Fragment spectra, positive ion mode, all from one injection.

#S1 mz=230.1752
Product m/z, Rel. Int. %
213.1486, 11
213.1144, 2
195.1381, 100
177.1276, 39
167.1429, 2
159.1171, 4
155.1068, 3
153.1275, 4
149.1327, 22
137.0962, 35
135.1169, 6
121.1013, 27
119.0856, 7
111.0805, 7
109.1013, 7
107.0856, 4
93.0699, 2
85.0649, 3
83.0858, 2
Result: C12H24NO3+; most likely C12H20O3 as [M+NH4]+. No structure assigned. Class: Lactones. tR 402 s.
Fragment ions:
- m/z 109.1013 C8H13+ loss of C4H11NO3
- m/z 111.0805 C7H11O+ loss of C5H13NO2
- m/z 119.0856 C9H11+ loss of C3H13NO3
- m/z 135.1169 C10H15+ loss of C2H9NO3
- m/z 137.0962 C9H13O+ loss of C3H11NO2
- m/z 149.1327 C11H17+ loss of CH7NO3
- m/z 159.1171 C12H15+ loss of H9NO3
- m/z 177.1276 C12H17O+ loss of 2 H2O + NH3
- m/z 195.1381 C12H19O2+ loss of H2O + NH3
- m/z 213.1486 C12H21O3+ loss of NH3

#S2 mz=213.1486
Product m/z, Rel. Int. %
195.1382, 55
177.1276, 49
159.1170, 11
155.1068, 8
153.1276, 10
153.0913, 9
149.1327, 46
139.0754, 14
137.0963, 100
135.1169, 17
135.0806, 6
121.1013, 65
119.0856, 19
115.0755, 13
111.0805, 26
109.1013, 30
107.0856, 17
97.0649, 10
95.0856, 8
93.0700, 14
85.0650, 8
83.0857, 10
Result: C12H21O3+; most likely C12H20O3 as [M+H]+. No structure assigned. tR 402 s.
Fragment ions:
- m/z 83.0857 C6H11+ loss of C6H10O3
- m/z 85.0650 C5H9O+ loss of C7H12O2
- m/z 93.0700 C7H9+ loss of C5H12O3
- m/z 95.0856 C7H11+ loss of C5H10O3
- m/z 97.0649 C6H9O+ loss of C6H12O2
- m/z 107.0856 C8H11+ loss of C4H10O3
- m/z 109.1013 C8H13+ loss of C4H8O3
- m/z 111.0805 C7H11O+ loss of C5H10O2
- m/z 115.0755 C6H11O2+ loss of C6H10O
- m/z 119.0856 C9H11+ loss of C3H10O3
- m/z 135.0806 C9H11O+ loss of C3H10O2
- m/z 135.1169 C10H15+ loss of C2H6O3
- m/z 137.0963 C9H13O+ loss of C3H8O2
- m/z 139.0754 C8H11O2+ loss of C4H10O
- m/z 149.1327 C11H17+ loss of CH2O2 + H2O
- m/z 153.0913 C9H13O2+ loss of C3H8O
- m/z 153.1276 C10H17O+ loss of C2H4O2
- m/z 155.1068 C9H15O2+ loss of C3H6O
- m/z 159.1170 C12H15+ loss of 3 H2O
- m/z 177.1276 C12H17O+ loss of 2 H2O
- m/z 195.1382 C12H19O2+ loss of H2O

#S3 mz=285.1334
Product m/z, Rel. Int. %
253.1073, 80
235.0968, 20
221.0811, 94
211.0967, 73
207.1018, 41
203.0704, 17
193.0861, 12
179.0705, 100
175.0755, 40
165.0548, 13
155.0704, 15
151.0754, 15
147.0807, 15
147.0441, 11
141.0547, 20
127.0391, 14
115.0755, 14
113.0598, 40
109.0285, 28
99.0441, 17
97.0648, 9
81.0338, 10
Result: Composition C14H21O6+; not identified further. tR 403 s.
Fragment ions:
- m/z 81.0338 C5H5O+
- m/z 97.0648 C6H9O+ loss of C8H12O5
- m/z 99.0441 C5H7O2+ loss of C9H14O4
- m/z 109.0285 C6H5O2+ loss of C8H16O4
- m/z 113.0598 C6H9O2+ loss of C8H12O4
- m/z 115.0755 C6H11O2+ loss of C8H10O4
- m/z 127.0391 C6H7O3+ loss of C8H14O3
- m/z 141.0547 C7H9O3+ loss of C7H12O3
- m/z 147.0441 C9H7O2+ loss of C5H14O4
- m/z 147.0807 C10H11O+ loss of C4H10O5
- m/z 151.0754 C9H11O2+ loss of C5H10O4
- m/z 155.0704 C8H11O3+ loss of C6H10O3
- m/z 165.0548 C9H9O3+ loss of C5H12O3
- m/z 175.0755 C11H11O2+ loss of C3H10O4
- m/z 179.0705 C10H11O3+ loss of C4H10O3
- m/z 193.0861 C11H13O3+ loss of C3H8O3
- m/z 203.0704 C12H11O3+ loss of C2H10O3
- m/z 207.1018 C12H15O3+ loss of C2H6O3
- m/z 211.0967 C11H15O4+ loss of C3H6O2
- m/z 221.0811 C12H13O4+ loss of C2H8O2
- m/z 235.0968 C13H15O4+ loss of CH6O2
- m/z 253.1073 C13H17O5+ loss of CH4O

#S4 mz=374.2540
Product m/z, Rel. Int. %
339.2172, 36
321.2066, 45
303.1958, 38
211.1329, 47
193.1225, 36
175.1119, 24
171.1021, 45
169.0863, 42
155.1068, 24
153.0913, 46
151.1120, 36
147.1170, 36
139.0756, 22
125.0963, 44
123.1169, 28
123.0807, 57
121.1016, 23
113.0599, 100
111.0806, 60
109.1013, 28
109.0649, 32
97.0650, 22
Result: C19H36NO6+; most likely C19H32O6 as [M+NH4]+. No structure assigned. tR 404 s.
Fragment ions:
- m/z 97.0650 C6H9O+
- m/z 109.0649 C7H9O+
- m/z 109.1013 C8H13+
- m/z 111.0806 C7H11O+
- m/z 113.0599 C6H9O2+
- m/z 123.1169 C9H15+
- m/z 125.0963 C8H13O+
- m/z 139.0756 C8H11O2+
- m/z 147.1170 C11H15+
- m/z 151.1120 C10H15O+
- m/z 153.0913 C9H13O2+
- m/z 155.1068 C9H15O2+
- m/z 169.0863 C9H13O3+
- m/z 171.1021 C9H15O3+
- m/z 175.1119 C12H15O+ loss of C7H21NO5
- m/z 193.1225 C12H17O2+ loss of C7H19NO4
- m/z 211.1329 C12H19O3+ loss of C7H17NO3
- m/z 303.1958 C19H27O3+ loss of H9NO3
- m/z 321.2066 C19H29O4+ loss of 2 H2O + NH3
- m/z 339.2172 C19H31O5+ loss of H2O + NH3

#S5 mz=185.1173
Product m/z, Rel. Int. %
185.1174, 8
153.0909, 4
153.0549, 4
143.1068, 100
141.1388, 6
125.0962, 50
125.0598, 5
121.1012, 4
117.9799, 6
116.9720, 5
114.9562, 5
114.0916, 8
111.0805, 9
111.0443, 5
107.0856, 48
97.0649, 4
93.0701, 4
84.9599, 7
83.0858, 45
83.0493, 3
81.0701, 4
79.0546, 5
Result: Composition C10H17O3+; not identified further. tR 405 s.
Fragment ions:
- m/z 79.0546 C6H7+ loss of C4H10O3
- m/z 83.0858 C6H11+ loss of C4H6O3
- m/z 93.0701 C7H9+ loss of C3H8O3
- m/z 107.0856 C8H11+ loss of C2H6O3
- m/z 111.0443 C6H7O2+ loss of C4H10O
- m/z 111.0805 C7H11O+ loss of C3H6O2
- m/z 125.0598 C7H9O2+ loss of C3H8O
- m/z 125.0962 C8H13O+ loss of C2H4O2
- m/z 143.1068 C8H15O2+ loss of C2H2O
- m/z 153.0909 C9H13O2+ loss of CH4O
- m/z 185.1174 C10H17O3+ (precursor)

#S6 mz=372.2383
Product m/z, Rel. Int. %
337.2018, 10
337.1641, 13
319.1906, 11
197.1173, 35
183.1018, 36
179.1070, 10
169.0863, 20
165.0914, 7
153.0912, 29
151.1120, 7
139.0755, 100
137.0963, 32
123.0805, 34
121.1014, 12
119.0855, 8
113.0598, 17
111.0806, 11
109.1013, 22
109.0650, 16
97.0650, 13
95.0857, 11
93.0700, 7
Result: C19H34NO6+; most likely C19H30O6 as [M+NH4]+. No structure assigned. tR 405 s.
Fragment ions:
- m/z 93.0700 C7H9+
- m/z 95.0857 C7H11+
- m/z 97.0650 C6H9O+
- m/z 109.0650 C7H9O+
- m/z 109.1013 C8H13+
- m/z 111.0806 C7H11O+
- m/z 113.0598 C6H9O2+
- m/z 119.0855 C9H11+
- m/z 137.0963 C9H13O+
- m/z 139.0755 C8H11O2+
- m/z 151.1120 C10H15O+
- m/z 153.0912 C9H13O2+
- m/z 165.0914 C10H13O2+
- m/z 169.0863 C9H13O3+
- m/z 179.1070 C11H15O2+ loss of C8H19NO4
- m/z 183.1018 C10H15O3+ loss of C9H19NO3
- m/z 197.1173 C11H17O3+ loss of C8H17NO3
- m/z 319.1906 C19H27O4+ loss of 2 H2O + NH3
- m/z 337.2018 C19H29O5+ loss of H2O + NH3

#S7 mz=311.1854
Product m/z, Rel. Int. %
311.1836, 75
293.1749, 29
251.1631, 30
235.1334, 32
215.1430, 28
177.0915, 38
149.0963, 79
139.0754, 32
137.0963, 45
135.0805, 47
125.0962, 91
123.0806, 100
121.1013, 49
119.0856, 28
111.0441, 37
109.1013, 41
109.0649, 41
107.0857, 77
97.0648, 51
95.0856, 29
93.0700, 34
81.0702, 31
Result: No annotation. tR 406 s.

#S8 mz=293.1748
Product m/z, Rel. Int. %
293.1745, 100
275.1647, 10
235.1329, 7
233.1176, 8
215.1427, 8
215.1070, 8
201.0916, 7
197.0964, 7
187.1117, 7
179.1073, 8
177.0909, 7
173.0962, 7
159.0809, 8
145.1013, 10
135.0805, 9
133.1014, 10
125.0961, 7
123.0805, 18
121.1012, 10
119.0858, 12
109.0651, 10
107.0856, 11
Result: Composition C17H25O4+; not identified further. tR 406 s.
Fragment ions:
- m/z 107.0856 C8H11+ loss of C9H14O4
- m/z 109.0651 C7H9O+ loss of C10H16O3
- m/z 119.0858 C9H11+ loss of C8H14O4
- m/z 125.0961 C8H13O+ loss of C9H12O3
- m/z 135.0805 C9H11O+ loss of C8H14O3
- m/z 145.1013 C11H13+ loss of C6H12O4
- m/z 159.0809 C11H11O+ loss of C6H14O3
- m/z 173.0962 C12H13O+ loss of C5H12O3
- m/z 177.0909 C11H13O2+ loss of C6H12O2
- m/z 179.1073 C11H15O2+ loss of C6H10O2
- m/z 187.1117 C13H15O+ loss of C4H10O3
- m/z 197.0964 C14H13O+ loss of C3H12O3
- m/z 215.1070 C14H15O2+ loss of C3H10O2
- m/z 215.1427 C15H19O+ loss of C2H6O3
- m/z 233.1176 C14H17O3+ loss of C3H8O
- m/z 235.1329 C14H19O3+ loss of C3H6O
- m/z 275.1647 C17H23O3+ loss of H2O
- m/z 293.1745 C17H25O4+ (precursor)

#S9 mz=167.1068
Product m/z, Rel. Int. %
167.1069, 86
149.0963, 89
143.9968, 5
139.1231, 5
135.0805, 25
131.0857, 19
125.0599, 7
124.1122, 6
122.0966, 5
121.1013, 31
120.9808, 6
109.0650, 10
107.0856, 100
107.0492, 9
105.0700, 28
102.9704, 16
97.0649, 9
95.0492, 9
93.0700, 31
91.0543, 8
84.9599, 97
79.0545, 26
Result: Composition C10H15O2+; not identified further. tR 406 s.
Fragment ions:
- m/z 79.0545 C6H7+ loss of C4H8O2
- m/z 91.0543 C7H7+ loss of C3H8O2
- m/z 93.0700 C7H9+ loss of C3H6O2
- m/z 95.0492 C6H7O+ loss of C4H8O
- m/z 97.0649 C6H9O+ loss of C4H6O
- m/z 105.0700 C8H9+ loss of C2H6O2
- m/z 107.0492 C7H7O+ loss of C3H8O
- m/z 107.0856 C8H11+ loss of C2H4O2
- m/z 109.0650 C7H9O+ loss of C3H6O
- m/z 125.0599 C7H9O2+ loss of C3H6
- m/z 135.0805 C9H11O+ loss of CH4O
- m/z 149.0963 C10H13O+ loss of H2O
- m/z 167.1069 C10H15O2+ (precursor)

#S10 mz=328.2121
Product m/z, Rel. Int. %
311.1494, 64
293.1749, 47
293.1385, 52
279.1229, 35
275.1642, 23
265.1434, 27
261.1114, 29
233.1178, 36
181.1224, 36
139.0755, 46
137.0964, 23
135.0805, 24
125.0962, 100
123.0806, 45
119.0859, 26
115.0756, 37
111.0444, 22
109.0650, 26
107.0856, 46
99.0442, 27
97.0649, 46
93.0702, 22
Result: C17H30NO5+; most likely C17H26O5 as [M+NH4]+. No structure assigned. tR 408 s.
Fragment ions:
- m/z 93.0702 C7H9+
- m/z 97.0649 C6H9O+
- m/z 99.0442 C5H7O2+
- m/z 107.0856 C8H11+
- m/z 109.0650 C7H9O+
- m/z 111.0444 C6H7O2+
- m/z 115.0756 C6H11O2+
- m/z 119.0859 C9H11+
- m/z 125.0962 C8H13O+
- m/z 135.0805 C9H11O+ loss of C8H19NO4
- m/z 137.0964 C9H13O+ loss of C8H17NO4
- m/z 139.0755 C8H11O2+ loss of C9H19NO3
- m/z 181.1224 C11H17O2+ loss of C6H13NO3
- m/z 233.1178 C14H17O3+ loss of C3H13NO2
- m/z 265.1434 C15H21O4+ loss of C2H9NO
- m/z 275.1642 C17H23O3+ loss of 2 H2O + NH3
- m/z 293.1749 C17H25O4+ loss of H2O + NH3

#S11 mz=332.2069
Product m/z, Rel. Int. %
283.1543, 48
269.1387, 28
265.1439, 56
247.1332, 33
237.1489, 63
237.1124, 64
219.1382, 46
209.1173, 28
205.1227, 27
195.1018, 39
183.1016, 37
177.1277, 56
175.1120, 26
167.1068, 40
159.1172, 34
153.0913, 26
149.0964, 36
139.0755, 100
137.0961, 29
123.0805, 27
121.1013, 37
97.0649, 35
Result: C16H30NO6+; most likely C16H26O6 as [M+NH4]+. No structure assigned. tR 409 s.
Fragment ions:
- m/z 97.0649 C6H9O+
- m/z 137.0961 C9H13O+ loss of C7H17NO5
- m/z 139.0755 C8H11O2+ loss of C8H19NO4
- m/z 149.0964 C10H13O+ loss of C6H17NO5
- m/z 153.0913 C9H13O2+ loss of C7H17NO4
- m/z 159.1172 C12H15+ loss of C4H15NO6
- m/z 167.1068 C10H15O2+ loss of C6H15NO4
- m/z 175.1120 C12H15O+ loss of C4H15NO5
- m/z 177.1277 C12H17O+ loss of C4H13NO5
- m/z 183.1016 C10H15O3+ loss of C6H15NO3
- m/z 205.1227 C13H17O2+ loss of C3H13NO4
- m/z 219.1382 C14H19O2+ loss of C2H11NO4
- m/z 237.1124 C13H17O4+ loss of C3H13NO2
- m/z 237.1489 C14H21O3+ loss of C2H9NO3
- m/z 247.1332 C15H19O3+ loss of CH11NO3
- m/z 265.1439 C15H21O4+ loss of CH9NO2
- m/z 269.1387 C14H21O5+ loss of C2H9NO
- m/z 283.1543 C15H23O5+ loss of CH7NO

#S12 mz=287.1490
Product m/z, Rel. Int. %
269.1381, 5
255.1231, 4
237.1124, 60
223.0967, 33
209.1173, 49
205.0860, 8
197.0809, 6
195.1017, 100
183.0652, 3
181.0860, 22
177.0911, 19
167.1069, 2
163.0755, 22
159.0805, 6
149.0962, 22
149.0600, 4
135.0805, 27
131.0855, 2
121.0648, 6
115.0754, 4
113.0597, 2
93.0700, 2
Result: C14H23O6+; most likely C14H22O6 as [M+H]+. No structure assigned. tR 409 s.
Fragment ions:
- m/z 121.0648 C8H9O+ loss of C6H14O5
- m/z 135.0805 C9H11O+ loss of C5H12O5
- m/z 149.0600 C9H9O2+ loss of C5H14O4
- m/z 149.0962 C10H13O+ loss of C4H10O5
- m/z 159.0805 C11H11O+ loss of C3H12O5
- m/z 177.0911 C11H13O2+ loss of C3H10O4
- m/z 181.0860 C10H13O3+ loss of C4H10O3
- m/z 195.1017 C11H15O3+ loss of C3H8O3
- m/z 197.0809 C10H13O4+ loss of C4H10O2
- m/z 205.0860 C12H13O3+ loss of C2H10O3
- m/z 209.1173 C12H17O3+ loss of C2H6O3
- m/z 223.0967 C12H15O4+ loss of C2H8O2
- m/z 237.1124 C13H17O4+ loss of CH6O2
- m/z 255.1231 C13H19O5+ loss of CH4O
- m/z 269.1381 C14H21O5+ loss of H2O

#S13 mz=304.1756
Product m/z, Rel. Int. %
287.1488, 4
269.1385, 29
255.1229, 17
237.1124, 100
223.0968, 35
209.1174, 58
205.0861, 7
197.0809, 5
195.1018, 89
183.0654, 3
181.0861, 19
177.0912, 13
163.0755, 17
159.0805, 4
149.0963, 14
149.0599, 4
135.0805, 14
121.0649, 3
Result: Composition C14H26NO6+; not identified further. tR 410 s.
Fragment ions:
- m/z 135.0805 C9H11O+ loss of C5H15NO5
- m/z 149.0963 C10H13O+ loss of C4H13NO5
- m/z 163.0755 C10H11O2+ loss of C4H15NO4
- m/z 177.0912 C11H13O2+ loss of C3H13NO4
- m/z 195.1018 C11H15O3+ loss of C3H11NO3
- m/z 205.0861 C12H13O3+ loss of C2H13NO3
- m/z 209.1174 C12H17O3+ loss of C2H9NO3
- m/z 223.0968 C12H15O4+ loss of C2H11NO2
- m/z 237.1124 C13H17O4+ loss of CH9NO2
- m/z 255.1229 C13H19O5+ loss of CH7NO
- m/z 269.1385 C14H21O5+ loss of H2O + NH3

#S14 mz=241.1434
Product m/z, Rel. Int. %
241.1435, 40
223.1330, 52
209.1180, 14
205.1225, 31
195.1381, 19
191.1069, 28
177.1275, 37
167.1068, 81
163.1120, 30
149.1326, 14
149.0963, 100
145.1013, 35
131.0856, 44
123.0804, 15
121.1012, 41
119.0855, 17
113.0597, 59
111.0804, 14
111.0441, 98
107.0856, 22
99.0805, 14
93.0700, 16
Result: C13H21O4+; most likely C13H20O4 as [M+H]+. No structure assigned. tR 411 s.
Fragment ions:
- m/z 93.0700 C7H9+ loss of C6H12O4
- m/z 99.0805 C6H11O+ loss of C7H10O3
- m/z 107.0856 C8H11+ loss of C5H10O4
- m/z 111.0441 C6H7O2+ loss of C7H14O2
- m/z 111.0804 C7H11O+ loss of C6H10O3
- m/z 113.0597 C6H9O2+ loss of C7H12O2
- m/z 119.0855 C9H11+ loss of C4H10O4
- m/z 145.1013 C11H13+ loss of C2H8O4
- m/z 149.0963 C10H13O+ loss of C3H8O3
- m/z 149.1326 C11H17+ loss of C2H4O4
- m/z 163.1120 C11H15O+ loss of C2H6O3
- m/z 167.1068 C10H15O2+ loss of C3H6O2
- m/z 177.1275 C12H17O+ loss of CH2O2 + H2O
- m/z 191.1069 C12H15O2+ loss of CH6O2
- m/z 195.1381 C12H19O2+ loss of CH2O2
- m/z 205.1225 C13H17O2+ loss of 2 H2O
- m/z 209.1180 C12H17O3+ loss of CH4O
- m/z 223.1330 C13H19O3+ loss of H2O
- m/z 241.1435 C13H21O4+ (precursor)

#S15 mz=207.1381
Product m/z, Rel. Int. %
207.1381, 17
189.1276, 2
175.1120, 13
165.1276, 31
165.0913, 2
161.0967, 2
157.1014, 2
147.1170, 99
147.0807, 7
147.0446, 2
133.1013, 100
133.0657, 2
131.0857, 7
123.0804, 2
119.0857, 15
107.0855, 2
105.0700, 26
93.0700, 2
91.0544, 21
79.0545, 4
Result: Composition C13H19O2+; not identified further. tR 411 s.
Fragment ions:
- m/z 79.0545 C6H7+ loss of C7H12O2
- m/z 91.0544 C7H7+ loss of C6H12O2
- m/z 105.0700 C8H9+ loss of C5H10O2
- m/z 119.0857 C9H11+ loss of C4H8O2
- m/z 147.0807 C10H11O+ loss of C3H8O
- m/z 147.1170 C11H15+ loss of C2H4O2
- m/z 165.1276 C11H17O+ loss of C2H2O
- m/z 175.1120 C12H15O+ loss of CH4O
- m/z 207.1381 C13H19O2+ (precursor)

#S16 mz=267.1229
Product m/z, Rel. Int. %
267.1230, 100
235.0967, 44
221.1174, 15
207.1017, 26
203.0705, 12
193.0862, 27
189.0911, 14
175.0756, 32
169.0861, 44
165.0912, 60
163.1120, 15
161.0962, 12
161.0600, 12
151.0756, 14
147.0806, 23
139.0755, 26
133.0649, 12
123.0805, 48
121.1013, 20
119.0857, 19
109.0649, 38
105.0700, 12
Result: Composition C14H19O5+; not identified further. tR 412 s.
Fragment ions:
- m/z 105.0700 C8H9+ loss of C6H10O5
- m/z 109.0649 C7H9O+ loss of C7H10O4
- m/z 119.0857 C9H11+ loss of C5H8O5
- m/z 133.0649 C9H9O+ loss of C5H10O4
- m/z 139.0755 C8H11O2+ loss of C6H8O3
- m/z 147.0806 C10H11O+ loss of C4H8O4
- m/z 151.0756 C9H11O2+ loss of C5H8O3
- m/z 161.0600 C10H9O2+ loss of C4H10O3
- m/z 161.0962 C11H13O+ loss of C3H6O4
- m/z 163.1120 C11H15O+ loss of C3H4O4
- m/z 165.0912 C10H13O2+ loss of C4H6O3
- m/z 169.0861 C9H13O3+ loss of C5H6O2
- m/z 175.0756 C11H11O2+ loss of C3H8O3
- m/z 189.0911 C12H13O2+ loss of C2H6O3
- m/z 193.0862 C11H13O3+ loss of C3H6O2
- m/z 203.0705 C12H11O3+ loss of C2H8O2
- m/z 207.1017 C12H15O3+ loss of C2H4O2
- m/z 221.1174 C13H17O3+ loss of CH2O2
- m/z 235.0967 C13H15O4+ loss of CH4O
- m/z 267.1230 C14H19O5+ (precursor)

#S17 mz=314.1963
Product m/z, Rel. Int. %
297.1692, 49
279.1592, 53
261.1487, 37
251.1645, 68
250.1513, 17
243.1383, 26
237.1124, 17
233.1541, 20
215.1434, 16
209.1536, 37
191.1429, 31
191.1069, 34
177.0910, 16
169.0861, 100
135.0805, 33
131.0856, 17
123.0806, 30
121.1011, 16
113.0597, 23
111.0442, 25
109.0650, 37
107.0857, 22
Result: C16H28NO5+; most likely C16H24O5 as [M+NH4]+. No structure assigned. tR 412 s.
Fragment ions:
- m/z 107.0857 C8H11+
- m/z 109.0650 C7H9O+
- m/z 111.0442 C6H7O2+
- m/z 113.0597 C6H9O2+
- m/z 135.0805 C9H11O+ loss of C7H17NO4
- m/z 169.0861 C9H13O3+ loss of C7H15NO2
- m/z 191.1429 C13H19O+ loss of C3H9NO4
- m/z 209.1536 C13H21O2+ loss of C3H7NO3
- m/z 215.1434 C15H19O+ loss of CH9NO4
- m/z 233.1541 C15H21O2+ loss of CH7NO3
- m/z 237.1124 C13H17O4+ loss of C3H11NO
- m/z 243.1383 C16H19O2+ loss of H9NO3
- m/z 251.1645 C15H23O3+ loss of CH5NO2
- m/z 261.1487 C16H21O3+ loss of 2 H2O + NH3
- m/z 279.1592 C16H23O4+ loss of H2O + NH3
- m/z 297.1692 C16H25O5+ loss of NH3

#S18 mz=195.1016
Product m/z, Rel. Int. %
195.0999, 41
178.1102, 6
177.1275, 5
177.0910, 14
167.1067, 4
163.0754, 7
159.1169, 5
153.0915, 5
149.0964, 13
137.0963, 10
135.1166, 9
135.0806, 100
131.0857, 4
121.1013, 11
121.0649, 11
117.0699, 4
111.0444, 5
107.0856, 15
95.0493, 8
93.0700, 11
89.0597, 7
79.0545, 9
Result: Composition C11H15O3+; not identified further. Possibly an in-source product of S12. tR 412 s.
Fragment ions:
- m/z 79.0545 C6H7+ loss of C5H8O3
- m/z 93.0700 C7H9+ loss of C4H6O3
- m/z 95.0493 C6H7O+ loss of C5H8O2
- m/z 107.0856 C8H11+ loss of C3H4O3
- m/z 111.0444 C6H7O2+ loss of C5H8O
- m/z 117.0699 C9H9+ loss of C2H6O3
- m/z 121.0649 C8H9O+ loss of C3H6O2
- m/z 135.0806 C9H11O+ loss of C2H4O2
- m/z 137.0963 C9H13O+ loss of C2H2O2
- m/z 149.0964 C10H13O+ loss of CH2O2
- m/z 153.0915 C9H13O2+ loss of C2H2O
- m/z 163.0754 C10H11O2+ loss of CH4O
- m/z 167.1067 C10H15O2+ loss of CO
- m/z 177.0910 C11H13O2+ loss of H2O
- m/z 195.0999 C11H15O3+ (precursor)

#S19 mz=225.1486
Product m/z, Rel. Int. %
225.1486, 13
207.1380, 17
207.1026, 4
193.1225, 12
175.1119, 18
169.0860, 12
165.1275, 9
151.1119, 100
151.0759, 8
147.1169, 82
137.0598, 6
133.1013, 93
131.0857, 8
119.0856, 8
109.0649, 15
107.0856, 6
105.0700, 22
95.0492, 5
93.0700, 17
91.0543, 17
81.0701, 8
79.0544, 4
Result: C13H21O3+; most likely C13H20O3 as [M+H]+. No structure assigned. tR 413 s.
Fragment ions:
- m/z 79.0544 C6H7+ loss of C7H14O3
- m/z 81.0701 C6H9+ loss of C7H12O3
- m/z 91.0543 C7H7+ loss of C6H14O3
- m/z 93.0700 C7H9+ loss of C6H12O3
- m/z 95.0492 C6H7O+ loss of C7H14O2
- m/z 105.0700 C8H9+ loss of C5H12O3
- m/z 107.0856 C8H11+ loss of C5H10O3
- m/z 109.0649 C7H9O+ loss of C6H12O2
- m/z 119.0856 C9H11+ loss of C4H10O3
- m/z 137.0598 C8H9O2+ loss of C5H12O
- m/z 147.1169 C11H15+ loss of C2H6O3
- m/z 151.0759 C9H11O2+ loss of C4H10O
- m/z 151.1119 C10H15O+ loss of C3H6O2
- m/z 165.1275 C11H17O+ loss of C2H4O2
- m/z 169.0860 C9H13O3+ loss of C4H8
- m/z 175.1119 C12H15O+ loss of CH6O2
- m/z 193.1225 C12H17O2+ loss of CH4O
- m/z 207.1380 C13H19O2+ loss of H2O
- m/z 225.1486 C13H21O3+ (precursor)
Candidates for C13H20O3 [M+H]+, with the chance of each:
- Methyl jasmonate, CCC=CCC1C(=O)CCC1CC(=O)OC (0.22)
- other (0.78)

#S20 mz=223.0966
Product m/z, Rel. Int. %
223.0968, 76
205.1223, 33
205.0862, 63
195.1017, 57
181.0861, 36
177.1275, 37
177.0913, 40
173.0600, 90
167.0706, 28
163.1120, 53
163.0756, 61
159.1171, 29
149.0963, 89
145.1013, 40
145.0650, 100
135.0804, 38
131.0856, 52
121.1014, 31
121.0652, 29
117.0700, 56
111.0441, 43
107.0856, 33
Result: Composition C12H15O4+; not identified further. tR 414 s.
Fragment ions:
- m/z 107.0856 C8H11+ loss of C4H4O4
- m/z 111.0441 C6H7O2+ loss of C6H8O2
- m/z 117.0700 C9H9+ loss of C3H6O4
- m/z 121.0652 C8H9O+ loss of C4H6O3
- m/z 135.0804 C9H11O+ loss of C3H4O3
- m/z 145.0650 C10H9O+ loss of C2H6O3
- m/z 145.1013 C11H13+ loss of CH2O4
- m/z 149.0963 C10H13O+ loss of C2H2O3
- m/z 163.0756 C10H11O2+ loss of C2H4O2
- m/z 167.0706 C9H11O3+ loss of C3H4O
- m/z 173.0600 C11H9O2+ loss of CH6O2
- m/z 177.0913 C11H13O2+ loss of CH2O2
- m/z 181.0861 C10H13O3+ loss of C2H2O
- m/z 195.1017 C11H15O3+ loss of CO
- m/z 205.0862 C12H13O3+ loss of H2O
- m/z 223.0968 C12H15O4+ (precursor)

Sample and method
Species: Pseudo-nitzschia cuspidata
Mass spectrometer: Q Exactive
Treatment: jasmonic acid
Method: Q Exactive
Dataset: 220420 PcuspJA EnvMetabOrbi
Keywords: Ocean
Accession: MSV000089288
